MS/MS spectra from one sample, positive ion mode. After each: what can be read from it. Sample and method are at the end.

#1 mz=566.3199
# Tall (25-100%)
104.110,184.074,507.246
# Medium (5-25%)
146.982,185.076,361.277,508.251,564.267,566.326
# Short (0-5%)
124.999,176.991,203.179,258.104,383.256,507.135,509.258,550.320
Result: Ion formula C28H50NNaO7P+; adduct and structure open. RT = 5.8 min.
Peak assignments: 566.326: C28H50NNaO7P+ (precursor); 507.246: C25H41NaO7P+ loss of C3H9N; 146.982: C2H5NaO4P+

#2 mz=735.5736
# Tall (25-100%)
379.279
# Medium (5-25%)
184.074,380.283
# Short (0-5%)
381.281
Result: Ion formula C42H80NaO8+; adduct and structure open. RT = 7.2 min.
Peak assignments: 379.279: C21H40NaO4+; 184.074: C9H12O4+•

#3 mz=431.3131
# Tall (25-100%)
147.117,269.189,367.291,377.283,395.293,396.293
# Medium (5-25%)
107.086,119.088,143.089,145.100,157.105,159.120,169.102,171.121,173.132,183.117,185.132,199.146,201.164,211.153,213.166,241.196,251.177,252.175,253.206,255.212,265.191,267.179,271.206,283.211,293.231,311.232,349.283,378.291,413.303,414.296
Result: Ion formula C27H43O4+; adduct and structure open. RT = 5.4 min.
Peak assignments: 413.303: C27H41O3+ loss of H2O; 395.293: C27H39O2+ loss of 2 H2O; 378.291: C27H38O+•; 377.283: C27H37O+ loss of 3 H2O; 271.206: C19H27O+; 269.189: C19H25O+; 255.212: C19H27+; 241.196: C18H25+; 201.164: C15H21+; 185.132: C14H17+; 183.117: C14H15+; 173.132: C13H17+; 169.102: C13H13+; 147.117: C11H15+; 145.100: C11H13+; 107.086: C8H11+

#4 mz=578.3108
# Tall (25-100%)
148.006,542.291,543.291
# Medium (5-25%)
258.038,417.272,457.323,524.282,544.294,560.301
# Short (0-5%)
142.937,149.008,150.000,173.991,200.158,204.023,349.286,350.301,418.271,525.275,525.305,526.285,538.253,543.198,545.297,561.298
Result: C29H49NNaO7S+; most likely C29H49NO7S as [M+Na]+. No structure assigned. Class: Steroids and steroid derivatives. RT = 5.1 min.
Peak assignments: 560.301: C29H47NNaO6S+ loss of H2O; 148.006: C4H6NO3S+

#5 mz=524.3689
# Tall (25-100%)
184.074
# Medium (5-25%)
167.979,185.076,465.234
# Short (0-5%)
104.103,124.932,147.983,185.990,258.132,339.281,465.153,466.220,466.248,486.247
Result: Ion formula C26H55NO7P+; adduct and structure open. RT = 6.4 min.
Peak assignments: 184.074: C5H15NO4P+

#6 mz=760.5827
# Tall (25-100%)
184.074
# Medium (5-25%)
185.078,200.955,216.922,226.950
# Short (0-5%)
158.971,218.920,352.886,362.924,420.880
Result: PC 34:1, C42H82NO8P, [M+H]+; phosphatidylcholine by its class-specific fragments. RT = 9.4 min.
Peak assignments: 184.074: C5H15NO4P+

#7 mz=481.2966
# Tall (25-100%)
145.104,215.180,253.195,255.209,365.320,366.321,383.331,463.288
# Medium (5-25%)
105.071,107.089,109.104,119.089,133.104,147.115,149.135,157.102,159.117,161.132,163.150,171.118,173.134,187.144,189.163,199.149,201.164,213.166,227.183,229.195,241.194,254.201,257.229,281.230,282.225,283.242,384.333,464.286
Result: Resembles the [M+H-2H2O]+ spectrum of a known compound (CC(CCCC(C)(O)COS(=O)(=O)O)C1CCC2C3C(O)CC4CC(O)CCC4(C)C3CC(O)C12C, m/z 497.2931); the precursor differs by -O. Ion formula C27H45O5S+. The formula is firmer than the structure. RT = 5.4 min.
Peak assignments: 463.288: C27H43O4S+ loss of H2O; 383.331: C27H43O+ loss of H2O4S; 281.230: C18H33S+; 257.229: C16H33S+; 255.209: C19H27+; 253.195: C19H25+; 241.194: C18H25+; 229.195: C17H25+; 227.183: C14H27S+; 215.180: C16H23+; 213.166: C13H25S+; 201.164: C15H21+; 199.149: C15H19+; 189.163: C14H21+; 171.118: C13H15+; 161.132: C12H17+; 159.117: C12H15+; 157.102: C12H13+; 145.104: C8H17S+; 133.104: C7H17S+; 119.089: C6H15S+

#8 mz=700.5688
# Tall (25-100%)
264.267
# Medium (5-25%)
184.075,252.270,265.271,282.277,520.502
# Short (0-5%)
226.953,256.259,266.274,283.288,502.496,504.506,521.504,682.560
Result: Level 3: HexCer 18:1;O2/16:0 | C40H77NO8 | [M+H]+. Double-bond positions are not determined. RT = 8.6 min.
Peak assignments: 264.267: C18H34N+; 252.270: C17H34N+

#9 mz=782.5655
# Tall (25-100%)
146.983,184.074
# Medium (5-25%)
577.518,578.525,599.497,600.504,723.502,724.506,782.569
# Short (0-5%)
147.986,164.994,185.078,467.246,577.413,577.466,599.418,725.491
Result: Ion formula C42H82NNaO8P+; adduct and structure open. RT = 7.8 min

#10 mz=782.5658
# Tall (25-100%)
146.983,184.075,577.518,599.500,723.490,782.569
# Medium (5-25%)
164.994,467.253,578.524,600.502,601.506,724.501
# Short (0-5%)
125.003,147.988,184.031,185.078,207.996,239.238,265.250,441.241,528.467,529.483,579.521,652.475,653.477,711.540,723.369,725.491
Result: Ion formula C42H82NNaO8P+; adduct and structure open. RT = 8.4 min.
Peak assignments: 782.569: C42H82NNaO8P+ (precursor); 723.490: C39H73NaO8P+ loss of C3H9N; 467.253: C23H41NaO6P+; 184.075: C12H10NO+; 146.983: C4H4O4P+

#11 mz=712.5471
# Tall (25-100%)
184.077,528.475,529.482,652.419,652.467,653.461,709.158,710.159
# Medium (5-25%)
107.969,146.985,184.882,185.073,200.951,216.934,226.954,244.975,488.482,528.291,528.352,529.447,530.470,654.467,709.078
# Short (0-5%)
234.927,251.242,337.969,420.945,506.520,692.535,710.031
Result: Unassigned. RT = 8.6 min

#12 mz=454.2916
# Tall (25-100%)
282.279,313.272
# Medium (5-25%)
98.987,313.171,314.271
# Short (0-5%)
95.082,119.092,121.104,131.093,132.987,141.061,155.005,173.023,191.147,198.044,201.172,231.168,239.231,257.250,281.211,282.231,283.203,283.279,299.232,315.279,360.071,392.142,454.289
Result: lysophosphatidylethanolamine; LPE 16:0; C21H44NO7P; [M+H]+. The spectrum gives chain length, not branching or attachment site. RT = 5.8 min.
Peak assignments: 454.289: C21H45NO7P+ (precursor); 314.271: C18H36NO3+; 313.272: C19H37O3+; 282.279: C18H36NO+

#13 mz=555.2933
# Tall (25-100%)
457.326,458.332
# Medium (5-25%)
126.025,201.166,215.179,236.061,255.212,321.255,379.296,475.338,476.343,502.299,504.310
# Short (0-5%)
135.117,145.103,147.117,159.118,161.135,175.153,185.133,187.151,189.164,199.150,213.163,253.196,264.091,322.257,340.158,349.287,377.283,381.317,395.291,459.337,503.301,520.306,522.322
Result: C27H48NaO8S+; most likely C27H48O8S as [M+Na]+. No structure assigned. RT = 5.0 min.
Peak assignments: 502.299: C26H46O7S+•; 475.338: C27H48NaO5+ loss of SO3; 457.326: C27H46NaO4+ loss of H2O4S; 255.212: C19H27+; 159.118: C12H15+

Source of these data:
Source given for the study: animalia
Mass spectrometer: maXis
Preparation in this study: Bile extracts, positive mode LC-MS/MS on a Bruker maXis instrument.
Material: bile
Method: positive mode LC-MS/MS, maXis
Study: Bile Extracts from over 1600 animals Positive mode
